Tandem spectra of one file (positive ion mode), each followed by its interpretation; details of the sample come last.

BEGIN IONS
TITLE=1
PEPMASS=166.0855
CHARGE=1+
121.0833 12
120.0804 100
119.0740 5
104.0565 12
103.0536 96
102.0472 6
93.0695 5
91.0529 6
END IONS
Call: [M+H]+ of C9H11NO2: Phenylalanine, NC(Cc1ccccc1)C(=O)O. Estimated probability 0.92. RT 0.6 min.
Candidates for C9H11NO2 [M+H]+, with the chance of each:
  0.92 Phenylalanine, NC(Cc1ccccc1)C(=O)O
  0.08 none of these
Peak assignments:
  91.0529: C7H7+ benzyl/tropylium
  93.0695: C7H9+ (piece *Cc1ccccc1)
  103.0536: C8H7+ (loss of CH5NO2)
  120.0804: C8H10N+ phenylalanine immonium

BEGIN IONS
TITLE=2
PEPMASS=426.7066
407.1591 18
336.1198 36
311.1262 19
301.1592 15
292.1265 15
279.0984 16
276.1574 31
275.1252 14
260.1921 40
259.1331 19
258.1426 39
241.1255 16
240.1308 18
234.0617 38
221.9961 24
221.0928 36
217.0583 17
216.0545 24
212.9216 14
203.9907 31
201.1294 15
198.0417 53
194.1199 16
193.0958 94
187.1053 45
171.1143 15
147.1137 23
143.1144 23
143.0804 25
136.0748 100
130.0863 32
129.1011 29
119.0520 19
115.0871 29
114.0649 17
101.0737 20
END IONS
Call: No confident match or formula. RT 1.3 min.

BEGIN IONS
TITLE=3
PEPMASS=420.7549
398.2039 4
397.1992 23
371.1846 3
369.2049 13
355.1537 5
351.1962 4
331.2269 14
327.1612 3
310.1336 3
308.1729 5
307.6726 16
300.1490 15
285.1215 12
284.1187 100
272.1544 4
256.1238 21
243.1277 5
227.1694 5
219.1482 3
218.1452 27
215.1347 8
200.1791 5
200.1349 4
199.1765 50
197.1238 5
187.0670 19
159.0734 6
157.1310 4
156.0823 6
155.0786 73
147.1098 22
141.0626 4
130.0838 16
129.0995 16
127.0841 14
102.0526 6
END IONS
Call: No confident match or formula. RT 2.5 min.

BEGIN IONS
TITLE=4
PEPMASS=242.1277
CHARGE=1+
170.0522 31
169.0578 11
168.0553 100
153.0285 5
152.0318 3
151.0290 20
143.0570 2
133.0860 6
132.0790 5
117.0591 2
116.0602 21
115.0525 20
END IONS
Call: [M+H]+ of C13H20ClNO: threo-Dihydrobupropion, CC(NC(C)(C)C)C(O)c1cccc(Cl)c1. Estimated probability 0.91. RT 2.9 min.
Candidates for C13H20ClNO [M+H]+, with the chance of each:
  0.91 threo-Dihydrobupropion, CC(NC(C)(C)C)C(O)c1cccc(Cl)c1
  0.09 none of these
Peak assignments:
  115.0525: C9H7+
  132.0790: C9H10N+
  168.0553: C9H11ClN+ (loss of C4H10O)

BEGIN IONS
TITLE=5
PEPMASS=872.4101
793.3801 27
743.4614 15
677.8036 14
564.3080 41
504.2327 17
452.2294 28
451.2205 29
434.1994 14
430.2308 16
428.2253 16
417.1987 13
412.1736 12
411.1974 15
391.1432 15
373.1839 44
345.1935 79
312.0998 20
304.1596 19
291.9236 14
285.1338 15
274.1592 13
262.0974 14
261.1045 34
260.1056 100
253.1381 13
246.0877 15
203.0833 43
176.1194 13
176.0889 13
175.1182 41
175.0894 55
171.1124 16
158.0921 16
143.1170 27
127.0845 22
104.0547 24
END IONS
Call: Unknown. RT 3.2 min.

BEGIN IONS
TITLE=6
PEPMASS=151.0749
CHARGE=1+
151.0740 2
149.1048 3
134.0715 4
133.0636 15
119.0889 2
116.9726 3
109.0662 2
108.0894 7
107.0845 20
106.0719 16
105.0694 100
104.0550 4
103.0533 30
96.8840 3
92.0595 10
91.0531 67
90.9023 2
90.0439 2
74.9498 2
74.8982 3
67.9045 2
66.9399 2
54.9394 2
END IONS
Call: Ion C9H11O2+, likely [M+H]+ of C9H10O2; structure open. Class: Benzene and substituted derivatives. Estimated probability 0.99. RT 3.4 min.
Candidates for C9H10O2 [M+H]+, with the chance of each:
  0.12 3,5-dimethylbenzoic acid, Cc1cc(C)cc(C(=O)O)c1
  0.05 3,4-Dimethylbenzoic acid, Cc1ccc(C(=O)O)cc1C
  0.04 2,4-dimethylbenzoic acid, Cc1ccc(C(=O)O)c(C)c1
  0.79 none of these
Peak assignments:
  91.0531: C7H7+ (loss of C2H4O2)
  103.0533: C8H7+ (loss of CH4O2)
  105.0694: C8H9+ (loss of CH2O2)
  107.0845: C8H11+ (loss of CO2)
  133.0636: C9H9O+ (loss of H2O)
  151.0740: precursor

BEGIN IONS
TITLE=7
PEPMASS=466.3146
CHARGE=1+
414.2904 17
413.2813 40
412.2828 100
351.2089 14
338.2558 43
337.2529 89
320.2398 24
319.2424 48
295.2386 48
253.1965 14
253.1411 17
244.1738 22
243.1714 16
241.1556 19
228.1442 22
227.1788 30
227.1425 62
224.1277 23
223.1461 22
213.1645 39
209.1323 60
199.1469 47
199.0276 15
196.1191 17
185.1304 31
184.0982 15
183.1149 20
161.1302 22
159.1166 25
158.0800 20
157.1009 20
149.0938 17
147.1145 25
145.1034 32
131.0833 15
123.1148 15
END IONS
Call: Formula C26H43NO6, ion [M+H]+. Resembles glycocholic acid (CC(CCC(=O)NCC(=O)O)C1CCC2C3C(O)CC4CC(O)CCC4(C)C3CC(O)C12C) but not peak for peak; possibly an isomer. Ambiguous: glycohyocholic acid (CC(CCC(=O)NCC(=O)O)C1CCC2C3C(O)C(O)C4CC(O)CCC4(C)C3CCC12C) fits too. RT 3.5 min.
Peak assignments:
  157.1009: C12H13+
  158.0800: C7H12NO3+
  159.1166: C12H15+
  183.1149: C14H15+
  185.1304: C14H17+
  199.1469: C15H19+
  209.1323: C16H17+
  213.1645: C16H21+
  223.1461: C17H19+
  227.1425: C16H19O+
  227.1788: C17H23+
  253.1965: C19H25+
  319.2424: C24H31+
  320.2398: C16H34NO5+
  337.2529: C24H33O+
  412.2828: C26H38NO3+ (loss of 3 H2O)

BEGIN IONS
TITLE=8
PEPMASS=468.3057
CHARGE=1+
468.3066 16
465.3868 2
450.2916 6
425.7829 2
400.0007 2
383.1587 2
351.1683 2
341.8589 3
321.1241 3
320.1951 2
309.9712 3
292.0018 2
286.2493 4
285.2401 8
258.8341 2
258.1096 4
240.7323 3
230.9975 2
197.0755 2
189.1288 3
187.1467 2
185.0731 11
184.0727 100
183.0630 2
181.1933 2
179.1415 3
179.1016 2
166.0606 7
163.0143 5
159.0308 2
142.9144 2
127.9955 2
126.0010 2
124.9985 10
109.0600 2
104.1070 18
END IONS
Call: Lipid: LPC 14:0 (C22H46NO7P, [M+H]+). Branching and the place of the chain on the backbone are not determined. RT 5.0 min.
Peak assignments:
  104.1070: C5H14NO+
  124.9985: C2H6O4P+
  163.0143: C5H8O4P+
  184.0727: C5H15NO4P+
  258.1096: C8H21NO6P+
  285.2401: C17H33O3+
  468.3066: precursor

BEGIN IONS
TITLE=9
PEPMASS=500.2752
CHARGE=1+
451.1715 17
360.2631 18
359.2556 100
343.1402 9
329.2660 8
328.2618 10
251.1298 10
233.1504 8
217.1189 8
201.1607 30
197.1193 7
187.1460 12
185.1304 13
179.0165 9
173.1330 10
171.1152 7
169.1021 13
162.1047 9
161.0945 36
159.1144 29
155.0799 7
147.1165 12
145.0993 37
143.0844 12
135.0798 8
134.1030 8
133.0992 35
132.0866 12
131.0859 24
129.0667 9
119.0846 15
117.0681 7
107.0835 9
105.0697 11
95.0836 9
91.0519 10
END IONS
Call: lysophosphatidylethanolamine; LPE 20:5; C25H42NO7P; [M+H]+. The chain is known only by its carbons and double bonds. RT 5.1 min.
Peak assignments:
  105.0697: C8H9+
  117.0681: C9H9+
  119.0846: C9H11+
  131.0859: C10H11+
  135.0798: C9H11O+
  143.0844: C11H11+
  145.0993: C11H13+
  147.1165: C11H15+
  161.0945: C11H13O+
  169.1021: C13H13+
  171.1152: C13H15+
  173.1330: C13H17+
  185.1304: C14H17+
  187.1460: C14H19+
  328.2618: C22H34NO+
  329.2660: C19H37O4+
  359.2556: C23H35O3+
  360.2631: C19H39NO3P+

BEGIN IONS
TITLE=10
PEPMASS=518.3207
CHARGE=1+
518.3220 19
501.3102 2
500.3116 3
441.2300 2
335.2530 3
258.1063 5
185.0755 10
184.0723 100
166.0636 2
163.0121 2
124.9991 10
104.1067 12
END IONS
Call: LPC 18:3, C26H48NO7P, [M+H]+; lysophosphatidylcholine by its class-specific fragments. Double-bond position and branching are not determined. RT 5.2 min.
Peak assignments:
  104.1067: C5H14NO+
  124.9991: C2H6O4P+
  184.0723: C5H15NO4P+
  518.3220: precursor

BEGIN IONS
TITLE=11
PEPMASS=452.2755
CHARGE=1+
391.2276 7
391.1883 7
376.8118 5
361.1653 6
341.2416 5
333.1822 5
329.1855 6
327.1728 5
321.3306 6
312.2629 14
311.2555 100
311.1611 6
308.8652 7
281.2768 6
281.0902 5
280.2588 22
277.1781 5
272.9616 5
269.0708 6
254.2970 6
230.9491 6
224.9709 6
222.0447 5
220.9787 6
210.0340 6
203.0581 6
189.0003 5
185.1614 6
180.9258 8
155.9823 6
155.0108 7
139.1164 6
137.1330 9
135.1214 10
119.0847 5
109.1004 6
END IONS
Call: Lipid: LPE 16:1 (C21H42NO7P, [M+H]+). Double-bond position and branching are not determined. RT 5.2 min.
Peak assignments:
  109.1004: C8H13+
  119.0847: C9H11+
  137.1330: C10H17+
  311.1611: C13H28O6P+
  311.2555: C19H35O3+
  333.1822: C16H30O5P+
  341.2416: C16H38O5P+

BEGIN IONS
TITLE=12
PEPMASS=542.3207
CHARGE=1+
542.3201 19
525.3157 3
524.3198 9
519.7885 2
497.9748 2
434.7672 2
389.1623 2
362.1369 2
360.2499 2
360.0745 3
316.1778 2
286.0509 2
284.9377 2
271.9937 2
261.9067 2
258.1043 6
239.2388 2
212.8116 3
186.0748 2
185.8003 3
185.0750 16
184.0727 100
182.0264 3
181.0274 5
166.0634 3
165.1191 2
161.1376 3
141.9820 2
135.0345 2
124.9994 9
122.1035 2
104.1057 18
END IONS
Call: Fragments are those of a lysophosphatidylcholine. Mass fits LPC 20:5, C28H48NO7P, as [M+H]+. Double-bond position and branching are not determined. RT 5.3 min.
Peak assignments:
  104.1057: C5H14NO+
  124.9994: C2H6O4P+
  184.0727: C5H15NO4P+
  542.3201: precursor

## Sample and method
Sample origin: Homo sapiens
Instrument: maXis
Preparation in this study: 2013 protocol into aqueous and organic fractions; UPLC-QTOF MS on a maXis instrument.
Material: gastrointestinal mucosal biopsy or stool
Method: organic extract, maXis
Title: Human dataset
MassIVE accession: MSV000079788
